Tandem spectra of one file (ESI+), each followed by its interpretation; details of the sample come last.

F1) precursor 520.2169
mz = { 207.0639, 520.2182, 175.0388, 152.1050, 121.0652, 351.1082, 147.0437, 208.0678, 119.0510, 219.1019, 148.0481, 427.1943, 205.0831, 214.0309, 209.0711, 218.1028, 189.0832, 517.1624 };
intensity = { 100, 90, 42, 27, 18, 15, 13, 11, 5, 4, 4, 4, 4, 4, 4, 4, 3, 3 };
ann = ["C11H11O4+", "C26H34NO10+ (precursor)", "C10H7O3+", "", "C8H9O+", "C17H19O8+", "C9H7O2+", "", "", "C13H15O3+", "", "C21H31O9+ loss of C5H3NO", "", "", "", "", "", ""]
Call: Ion formula C26H34NO10+; adduct and structure open. Estimated probability 0.99. RT = 134 s

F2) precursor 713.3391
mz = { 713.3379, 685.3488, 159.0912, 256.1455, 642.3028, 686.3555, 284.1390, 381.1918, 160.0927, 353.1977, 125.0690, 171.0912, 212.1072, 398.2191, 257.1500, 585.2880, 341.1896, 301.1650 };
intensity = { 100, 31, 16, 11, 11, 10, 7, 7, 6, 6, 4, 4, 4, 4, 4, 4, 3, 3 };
ann = ["C37H45N8O7+ (precursor)", "C36H45N8O6+ loss of CO", "C10H11N2+", "", "C34H40N7O6+ loss of C3H5NO", "", "C16H18N3O2+", "", "", "", "", "C11H11N2+", "C14H14NO+", "", "", "", "", ""]
Call: Likely formula C37H44N8O7 ([M+H]+, ion C37H45N8O7+). Likely class: Carboxylic acids and derivatives. Estimated probability 0.94. RT = 238 s.
Candidates for C37H44N8O7 [M+H]+, with the chance of each: CC1NC(=O)CNC(=O)CNC(=O)C(Cc2ccccc2)NC(=O)C(Cc2c[nH]c3ccccc23)NC(=O)C2CCCN2C(=O)C2CCCN2C1=O (in silico), p=0.21; something else, p=0.79

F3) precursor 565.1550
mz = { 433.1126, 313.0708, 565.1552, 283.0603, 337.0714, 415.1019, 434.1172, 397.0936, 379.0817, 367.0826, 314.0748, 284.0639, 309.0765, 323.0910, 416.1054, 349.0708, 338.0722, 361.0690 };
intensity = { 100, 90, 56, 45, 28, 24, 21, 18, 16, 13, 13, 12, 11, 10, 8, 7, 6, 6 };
ann = ["C21H21O10+", "C17H13O6+", "C26H29O14+ (precursor)", "C16H11O5+", "C19H13O6+", "C21H19O9+", "", "", "", "C20H15O7+", "", "", "C18H13O5+", "C19H15O5+", "", "", "", ""]
Call: Ion formula C26H29O14+; adduct and structure open. Likely class: Flavonoids. Estimated probability 1.00. RT = 135 s

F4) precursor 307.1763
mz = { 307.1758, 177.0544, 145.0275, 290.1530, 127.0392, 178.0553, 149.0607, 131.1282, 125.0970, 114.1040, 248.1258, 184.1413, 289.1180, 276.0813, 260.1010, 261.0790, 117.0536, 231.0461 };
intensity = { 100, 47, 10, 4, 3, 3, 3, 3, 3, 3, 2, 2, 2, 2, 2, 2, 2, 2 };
ann = ["C15H23N4O3+ (precursor)", "C10H9O3+", "C9H5O2+", "", "C6H7O3+", "", "C9H9O2+", "C5H15N4+", "C8H13O+", "", "", "", "", "", "", "", "", ""]
Call: Likely formula C15H22N4O3 ([M+H]+, ion C15H23N4O3+). Likely class: Cinnamic acids and derivatives. Estimated probability 0.97. RT = 105 s.
Candidates for C15H22N4O3 [M+H]+, with the chance of each: Feruloyl agmatine, COc1cc(C=CC(=O)NCCCCNC(=N)N)ccc1O, p=0.43; COc1cc(C=CC(=O)NC(N)=NCCCCN)ccc1O, p=0.04; something else, p=0.53

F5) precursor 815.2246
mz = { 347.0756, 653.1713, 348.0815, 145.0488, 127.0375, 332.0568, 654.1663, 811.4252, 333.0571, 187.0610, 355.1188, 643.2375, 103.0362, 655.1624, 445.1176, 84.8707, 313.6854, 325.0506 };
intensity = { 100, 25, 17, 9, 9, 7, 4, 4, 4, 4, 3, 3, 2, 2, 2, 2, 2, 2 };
ann = ["C17H15O8+", "C29H33O17+", "", "C6H9O4+", "C6H7O3+", "", "", "", "", "", "", "", "", "", "", "", "", ""]
Call: Likely formula C35H42O22 ([M+H]+, ion C35H43O22+). Estimated probability 0.92. RT = 150 s.
Candidates for C35H42O22 [M+H]+, with the chance of each: COc1cc(-c2oc3c(OC)c(O)cc(O)c3c(=O)c2OC2OC(COC(=O)CC(C)(O)CC(=O)OC3OC(CO)C(O)C(O)C3O)C(O)C(O)C2O)ccc1O, p=0.16; something else, p=0.84

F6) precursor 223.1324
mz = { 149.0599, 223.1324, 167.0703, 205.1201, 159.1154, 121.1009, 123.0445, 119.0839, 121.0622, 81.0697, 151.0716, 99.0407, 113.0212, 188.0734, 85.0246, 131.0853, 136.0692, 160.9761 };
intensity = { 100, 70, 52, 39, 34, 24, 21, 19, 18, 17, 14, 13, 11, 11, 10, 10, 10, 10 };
ann = ["C9H9O2+ loss of C4H10O", "C13H19O3+ (precursor)", "C9H11O3+ loss of C4H8", "", "C12H15+ loss of CH2O2 + H2O", "C9H13+", "C7H7O2+", "C9H11+", "", "C6H9+", "", "", "", "", "", "C10H11+ loss of C3H8O3", "", ""]
Call: Ion formula C13H19O3+; adduct and structure open. Estimated probability 1.00. RT = 111 s

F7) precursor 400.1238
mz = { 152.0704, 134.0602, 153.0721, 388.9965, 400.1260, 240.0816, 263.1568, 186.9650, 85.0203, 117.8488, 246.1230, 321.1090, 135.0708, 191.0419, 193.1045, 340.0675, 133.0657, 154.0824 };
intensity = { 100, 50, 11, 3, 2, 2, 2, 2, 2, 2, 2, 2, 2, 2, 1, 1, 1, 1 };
ann = ["C8H10NO2+", "C8H8NO+", "", "", "C17H22NO10+ (precursor)", "", "", "", "", "", "", "", "", "", "", "", "", ""]
Call: Likely formula C17H21NO10 ([M+H]+, ion C17H22NO10+). Estimated probability 0.95. RT = 173 s.
Candidates for C17H21NO10 [M+H]+, with the chance of each: CNc1ccccc1C(=O)OC1OC(COC(=O)CC(=O)O)C(O)C(O)C1O (in silico), p=0.14; something else, p=0.86

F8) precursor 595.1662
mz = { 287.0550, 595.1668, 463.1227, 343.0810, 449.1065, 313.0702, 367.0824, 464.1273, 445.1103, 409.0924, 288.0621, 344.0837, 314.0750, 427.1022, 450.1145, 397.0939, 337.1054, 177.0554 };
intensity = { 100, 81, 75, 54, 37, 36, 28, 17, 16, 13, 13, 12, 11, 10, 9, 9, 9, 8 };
ann = ["C15H11O6+", "C27H31O15+ (precursor)", "C22H23O11+", "C18H15O7+", "C21H21O11+", "C17H13O6+", "C20H15O7+", "", "C22H21O10+", "", "", "", "", "C22H19O9+", "", "", "C20H17O5+", "C10H9O3+"]
Call: Ion formula C27H31O15+; adduct and structure open. Estimated probability 1.00. RT = 146 s

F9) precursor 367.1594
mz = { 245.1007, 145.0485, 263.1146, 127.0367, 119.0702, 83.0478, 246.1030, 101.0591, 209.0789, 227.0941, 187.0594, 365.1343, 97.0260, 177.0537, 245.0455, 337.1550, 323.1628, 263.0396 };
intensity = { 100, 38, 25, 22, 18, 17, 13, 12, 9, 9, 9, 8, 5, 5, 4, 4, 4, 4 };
ann = ["C11H17O6+", "C6H9O4+", "C11H19O7+", "", "C5H11O3+", "C5H7O+", "", "C5H9O2+", "", "", "C8H11O5+", "", "", "C10H9O3+", "", "", "", ""]
Call: Likely formula C15H26O10 ([M+H]+, ion C15H27O10+). Estimated probability 0.94. RT = 103 s

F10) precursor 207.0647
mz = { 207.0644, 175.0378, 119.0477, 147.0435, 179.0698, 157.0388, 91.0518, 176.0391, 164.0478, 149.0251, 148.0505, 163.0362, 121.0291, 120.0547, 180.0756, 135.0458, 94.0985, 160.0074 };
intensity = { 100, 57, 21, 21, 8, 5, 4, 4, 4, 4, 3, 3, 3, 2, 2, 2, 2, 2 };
ann = ["C11H11O4+ (precursor)", "C10H7O3+ loss of CH4O", "C8H7O+ loss of C3H4O3", "C9H7O2+ loss of C2H4O2", "C10H11O3+ loss of CO", "", "", "", "", "", "", "", "C7H5O2+ loss of C4H6O2", "", "", "", "", ""]
Call: Ion formula C11H11O4+; adduct and structure open. Likely class: Cinnamic acids and derivatives. Estimated probability 1.00. RT = 168 s

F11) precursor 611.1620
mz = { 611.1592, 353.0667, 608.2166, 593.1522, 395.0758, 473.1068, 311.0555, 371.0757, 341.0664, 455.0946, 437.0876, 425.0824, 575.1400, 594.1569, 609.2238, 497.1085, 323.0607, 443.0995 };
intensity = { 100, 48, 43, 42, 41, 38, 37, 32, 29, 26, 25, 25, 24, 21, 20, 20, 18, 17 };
ann = ["C27H31O16+ (precursor)", "C19H13O7+", "", "C27H29O15+ loss of H2O", "", "C23H21O11+", "C17H11O6+", "C19H15O8+", "C18H13O7+", "", "", "", "C27H27O14+ loss of 2 H2O", "", "", "C25H21O11+", "C11H15O11+", ""]
Call: Ion formula C27H31O16+; adduct and structure open. Estimated probability 1.00. RT = 101 s

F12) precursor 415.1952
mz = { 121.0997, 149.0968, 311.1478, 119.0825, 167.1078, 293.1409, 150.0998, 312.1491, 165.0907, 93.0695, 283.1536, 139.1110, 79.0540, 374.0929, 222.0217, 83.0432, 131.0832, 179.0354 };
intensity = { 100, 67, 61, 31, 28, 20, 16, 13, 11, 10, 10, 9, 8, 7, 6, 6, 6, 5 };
ann = ["C9H13+", "C10H13O+", "C16H23O6+", "", "C10H15O2+", "", "", "", "C10H13O2+", "C7H9+", "C15H23O5+", "C9H15O+", "C6H7+", "", "", "", "", ""]
Call: Ion formula C20H31O9+; adduct and structure open. Estimated probability 0.99. RT = 188 s

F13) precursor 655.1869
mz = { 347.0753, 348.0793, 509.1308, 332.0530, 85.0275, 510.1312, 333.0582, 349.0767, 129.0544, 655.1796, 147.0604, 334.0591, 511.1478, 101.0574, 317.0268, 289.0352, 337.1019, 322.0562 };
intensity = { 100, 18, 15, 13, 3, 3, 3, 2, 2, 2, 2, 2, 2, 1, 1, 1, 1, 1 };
ann = ["C17H15O8+", "", "C23H25O13+", "", "", "", "", "", "", "C29H35O17+ (precursor)", "", "", "", "", "", "", "", ""]
Call: Ion formula C29H35O17+; adduct and structure open. Estimated probability 1.00. RT = 164 s

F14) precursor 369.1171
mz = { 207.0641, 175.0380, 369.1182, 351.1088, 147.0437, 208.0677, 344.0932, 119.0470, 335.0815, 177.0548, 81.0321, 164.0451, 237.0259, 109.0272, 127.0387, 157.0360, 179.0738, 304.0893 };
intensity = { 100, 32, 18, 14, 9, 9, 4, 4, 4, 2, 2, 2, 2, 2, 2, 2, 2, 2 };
ann = ["C11H11O4+", "C10H7O3+", "", "C17H19O8+ loss of H2O", "C9H7O2+", "", "", "", "", "", "", "", "", "", "", "", "", ""]
Call: Ion formula C17H21O9+; adduct and structure open. Likely class: Cinnamic acids and derivatives. Estimated probability 1.00. RT = 169 s

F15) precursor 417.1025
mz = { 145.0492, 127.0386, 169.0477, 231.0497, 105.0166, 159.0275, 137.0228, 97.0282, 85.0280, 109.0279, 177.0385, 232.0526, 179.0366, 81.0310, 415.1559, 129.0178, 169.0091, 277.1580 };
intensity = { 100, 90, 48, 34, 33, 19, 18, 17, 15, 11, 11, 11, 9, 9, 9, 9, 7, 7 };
ann = ["C6H9O4+", "C6H7O3+", "", "C9H11O7+", "", "C6H7O5+", "C7H5O3+", "C5H5O2+", "C4H5O2+", "C6H5O2+", "C6H9O6+", "", "", "", "", "C5H5O4+", "", ""]
Call: Likely formula C17H20O12 ([M+H]+, ion C17H21O12+). Estimated probability 0.96. RT = 142 s

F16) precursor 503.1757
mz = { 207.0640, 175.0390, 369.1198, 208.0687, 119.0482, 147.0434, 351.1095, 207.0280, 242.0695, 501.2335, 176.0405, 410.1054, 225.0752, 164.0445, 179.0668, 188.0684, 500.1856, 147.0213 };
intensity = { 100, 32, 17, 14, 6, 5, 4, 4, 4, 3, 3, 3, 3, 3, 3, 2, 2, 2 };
ann = ["C11H11O4+", "C10H7O3+", "C17H21O9+", "", "C8H7O+", "C9H7O2+", "C17H19O8+", "", "", "", "", "", "", "", "", "", "", ""]
Call: Likely formula C22H30O13 ([M+H]+, ion C22H31O13+). Likely class: Fatty Acyls. Estimated probability 0.94. RT = 145 s

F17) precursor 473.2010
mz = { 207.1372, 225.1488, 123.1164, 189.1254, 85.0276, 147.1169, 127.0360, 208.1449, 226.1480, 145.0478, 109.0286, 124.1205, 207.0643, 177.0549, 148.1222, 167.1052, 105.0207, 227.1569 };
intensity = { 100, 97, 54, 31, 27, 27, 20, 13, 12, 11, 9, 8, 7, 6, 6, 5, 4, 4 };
ann = ["C13H19O2+", "C13H21O3+", "C9H15+", "C13H17O+", "C4H5O2+", "C11H15+", "", "", "", "", "C6H5O2+", "", "C11H11O4+", "C10H9O3+", "", "C10H15O2+", "", ""]
Call: Likely formula C22H32O11 ([M+H]+, ion C22H33O11+). Estimated probability 0.94. RT = 130 s

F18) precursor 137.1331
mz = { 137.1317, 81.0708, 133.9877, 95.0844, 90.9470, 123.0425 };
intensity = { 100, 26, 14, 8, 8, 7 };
ann = ["C10H17+ (precursor)", "C6H9+ loss of C4H8", "", "C7H11+ loss of C3H6", "", ""]
Call: Ion formula C10H17+; adduct and structure open. Estimated probability 0.95. RT = 313 s

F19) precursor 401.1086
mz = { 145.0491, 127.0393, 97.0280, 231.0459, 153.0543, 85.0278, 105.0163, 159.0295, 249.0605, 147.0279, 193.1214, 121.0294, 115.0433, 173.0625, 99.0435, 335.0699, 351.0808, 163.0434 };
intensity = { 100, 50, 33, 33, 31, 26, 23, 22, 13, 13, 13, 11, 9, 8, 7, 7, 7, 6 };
ann = ["C6H9O4+", "C6H7O3+", "C5H5O2+", "", "C8H9O3+", "C4H5O2+", "", "C6H7O5+", "C9H13O8+", "C5H7O5+", "C12H17O2+", "C7H5O2+", "", "", "C5H7O2+", "", "", ""]
Call: Likely formula C17H20O11 ([M+H]+, ion C17H21O11+). Estimated probability 0.96. RT = 148 s.
Candidates for C17H20O11 [M+H]+, with the chance of each: COC(=O)c1ccccc1OC1OC(COC(=O)CC(=O)O)C(O)C(O)C1O (in silico), p=0.18; something else, p=0.82

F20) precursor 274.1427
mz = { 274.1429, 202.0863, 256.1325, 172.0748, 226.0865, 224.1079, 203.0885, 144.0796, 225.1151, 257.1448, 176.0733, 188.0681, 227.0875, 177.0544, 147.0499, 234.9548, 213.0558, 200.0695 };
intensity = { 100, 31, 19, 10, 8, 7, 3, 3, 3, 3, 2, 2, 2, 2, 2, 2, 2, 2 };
ann = ["C16H20NO3+ (precursor)", "C12H12NO2+ loss of C4H8O", "C16H18NO2+ loss of H2O", "C11H10NO+", "C14H12NO2+ loss of C2H8O", "C15H14NO+ loss of CH6O2", "", "C10H10N+", "", "", "", "", "", "C10H9O3+ loss of C6H11N", "", "", "", "C12H10NO2+ loss of C4H10O"]
Call: Likely formula C16H19NO3 ([M+H]+, ion C16H20NO3+). Likely class: Quinolines and derivatives. Estimated probability 0.89. RT = 114 s.
Candidates, with the chance of each: COc1c(CC2OC2(C)C)c(=O)n(C)c2ccccc12 as [M+H]+, p=0.14; Edulinine, COc1c(CC(O)C(C)(C)O)c(=O)n(C)c2ccccc12 as [M+H-H2O]+, p=0.11; Orijanone, COc1c(CC(=O)C(C)C)c(=O)n(C)c2ccccc12 as [M+H]+, p=0.11; COc1c2c(nc3c(C)cccc13)OC(C(C)(C)O)C2 as [M+H]+ (in silico), p=0.06; something else, p=0.58

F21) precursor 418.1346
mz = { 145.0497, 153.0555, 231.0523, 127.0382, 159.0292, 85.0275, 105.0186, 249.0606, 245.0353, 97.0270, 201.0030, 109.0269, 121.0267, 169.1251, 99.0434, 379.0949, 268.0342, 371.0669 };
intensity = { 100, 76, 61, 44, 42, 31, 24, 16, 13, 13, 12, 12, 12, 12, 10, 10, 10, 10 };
ann = ["C6H9O4+", "C8H9O3+", "", "C6H7O3+", "C6H7O5+", "C4H5O2+", "C3H5O4+", "C9H13O8+", "", "C5H5O2+", "C7H5O7+", "C6H5O2+", "", "", "C5H7O2+", "", "", ""]
Call: Likely formula C17H20O11 ([M+NH4]+, ion C17H24NO11+). Likely class: Organooxygen compounds. Estimated probability 0.96. RT = 147 s.
Candidates for C17H20O11 [M+NH4]+, with the chance of each: COC(=O)c1ccccc1OC1OC(COC(=O)CC(=O)O)C(O)C(O)C1O (in silico), p=0.11; something else, p=0.89

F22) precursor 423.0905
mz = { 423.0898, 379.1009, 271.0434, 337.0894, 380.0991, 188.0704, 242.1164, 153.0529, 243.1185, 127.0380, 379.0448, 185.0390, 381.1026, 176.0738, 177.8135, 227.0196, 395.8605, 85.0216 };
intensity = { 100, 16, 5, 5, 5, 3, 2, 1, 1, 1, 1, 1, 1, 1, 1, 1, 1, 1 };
ann = ["C17H20NaO11+ (precursor)", "C16H20NaO9+ loss of CO2", "", "C14H18NaO8+ loss of C3H2O3", "", "", "", "C6H10NaO3+", "", "C6H7O3+", "", "", "", "", "", "C9H7O7+", "", ""]
Call: Likely formula C17H20O11 ([M+Na]+, ion C17H20NaO11+). Estimated probability 0.91. RT = 147 s

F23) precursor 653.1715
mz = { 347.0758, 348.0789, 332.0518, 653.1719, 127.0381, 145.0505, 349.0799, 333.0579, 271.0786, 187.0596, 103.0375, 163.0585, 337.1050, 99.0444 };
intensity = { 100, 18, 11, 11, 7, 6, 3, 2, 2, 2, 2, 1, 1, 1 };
ann = ["C17H15O8+", "", "", "C29H33O17+ (precursor)", "C6H7O3+", "C6H9O4+", "", "", "", "", "", "", "", ""]
Call: Ion formula C29H33O17+; adduct and structure open. Estimated probability 1.00. RT = 178 s

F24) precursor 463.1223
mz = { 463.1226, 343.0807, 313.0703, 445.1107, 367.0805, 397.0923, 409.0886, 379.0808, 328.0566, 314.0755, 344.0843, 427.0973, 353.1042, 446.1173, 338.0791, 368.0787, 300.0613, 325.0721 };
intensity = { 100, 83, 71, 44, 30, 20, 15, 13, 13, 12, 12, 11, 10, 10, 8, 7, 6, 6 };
ann = ["C22H23O11+ (precursor)", "C18H15O7+", "C17H13O6+", "C22H21O10+ loss of H2O", "C20H15O7+ loss of C2H8O4", "C21H17O8+ loss of CH6O3", "C22H17O8+ loss of 3 H2O", "C21H15O7+ loss of CH8O4", "", "", "", "", "", "", "", "", "", "C18H13O6+"]
Call: Ion formula C22H23O11+; adduct and structure open. Likely class: Flavonoids. Estimated probability 1.00. RT = 153 s

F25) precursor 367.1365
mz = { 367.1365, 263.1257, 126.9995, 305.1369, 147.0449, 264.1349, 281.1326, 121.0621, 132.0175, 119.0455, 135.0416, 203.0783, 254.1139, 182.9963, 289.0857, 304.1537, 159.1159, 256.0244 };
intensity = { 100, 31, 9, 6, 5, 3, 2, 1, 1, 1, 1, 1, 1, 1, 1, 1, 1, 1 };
ann = ["C16H24NaO8+ (precursor)", "", "C3H4NaO4+", "C15H22NaO5+ loss of CH2O3", "C9H7O2+", "", "", "", "", "", "", "", "", "", "", "", "", ""]
Call: Likely formula C16H24O8 ([M+Na]+, ion C16H24NaO8+). Likely class: Carboxylic acids and derivatives. Estimated probability 0.94. RT = 110 s

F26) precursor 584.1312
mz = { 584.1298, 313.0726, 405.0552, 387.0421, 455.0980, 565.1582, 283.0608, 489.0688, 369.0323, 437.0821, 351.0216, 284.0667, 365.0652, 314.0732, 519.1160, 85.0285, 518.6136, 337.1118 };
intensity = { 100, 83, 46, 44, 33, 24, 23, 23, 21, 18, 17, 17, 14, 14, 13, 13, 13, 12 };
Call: Unknown. RT = 137 s

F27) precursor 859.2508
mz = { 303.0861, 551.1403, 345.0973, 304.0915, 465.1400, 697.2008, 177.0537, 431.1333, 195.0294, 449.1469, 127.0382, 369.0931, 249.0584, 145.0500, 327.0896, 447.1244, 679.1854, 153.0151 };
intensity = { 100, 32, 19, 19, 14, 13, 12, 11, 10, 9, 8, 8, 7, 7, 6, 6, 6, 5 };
ann = ["C16H15O6+", "", "C18H17O7+", "", "C22H25O11+", "", "C10H9O3+", "C22H23O9+", "C9H7O5+", "", "C6H7O3+", "", "C9H13O8+", "C6H9O4+", "C11H19O11+", "", "C31H35O17+", ""]
Call: Likely formula C37H46O23 ([M+H]+, ion C37H47O23+). Likely class: Flavonoids. Estimated probability 0.93. RT = 148 s

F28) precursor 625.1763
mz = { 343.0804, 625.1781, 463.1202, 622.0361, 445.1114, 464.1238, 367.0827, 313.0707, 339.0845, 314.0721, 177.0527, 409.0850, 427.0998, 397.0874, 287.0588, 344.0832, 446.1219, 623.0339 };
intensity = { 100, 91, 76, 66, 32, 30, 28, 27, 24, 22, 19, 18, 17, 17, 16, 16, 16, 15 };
ann = ["C18H15O7+", "C28H33O16+ (precursor)", "C22H23O11+", "", "C22H21O10+", "", "C20H15O7+", "C17H13O6+", "C19H15O6+", "", "", "C11H21O16+", "C22H19O9+", "", "C8H15O11+", "", "", ""]
Call: Ion formula C28H33O16+; adduct and structure open. Likely class: Flavonoids. Estimated probability 1.00. RT = 143 s

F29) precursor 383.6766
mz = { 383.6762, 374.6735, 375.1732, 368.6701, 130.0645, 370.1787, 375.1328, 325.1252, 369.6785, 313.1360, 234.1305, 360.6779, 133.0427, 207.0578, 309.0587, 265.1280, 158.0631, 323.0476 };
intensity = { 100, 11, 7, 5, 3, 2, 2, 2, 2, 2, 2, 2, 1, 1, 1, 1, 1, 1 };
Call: No confident match or formula. RT = 236 s

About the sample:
Source: Citrus sinensis
Instrument: maXis 4G
Preparation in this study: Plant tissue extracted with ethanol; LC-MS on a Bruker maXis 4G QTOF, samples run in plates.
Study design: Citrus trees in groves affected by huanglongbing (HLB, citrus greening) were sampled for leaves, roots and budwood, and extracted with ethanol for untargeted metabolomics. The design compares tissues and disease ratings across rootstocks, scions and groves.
Material: Leaf
Hlb disease rating: 4
Strain: Valencia
Genotype: rootstock: Swingle
Health: Sick
Title: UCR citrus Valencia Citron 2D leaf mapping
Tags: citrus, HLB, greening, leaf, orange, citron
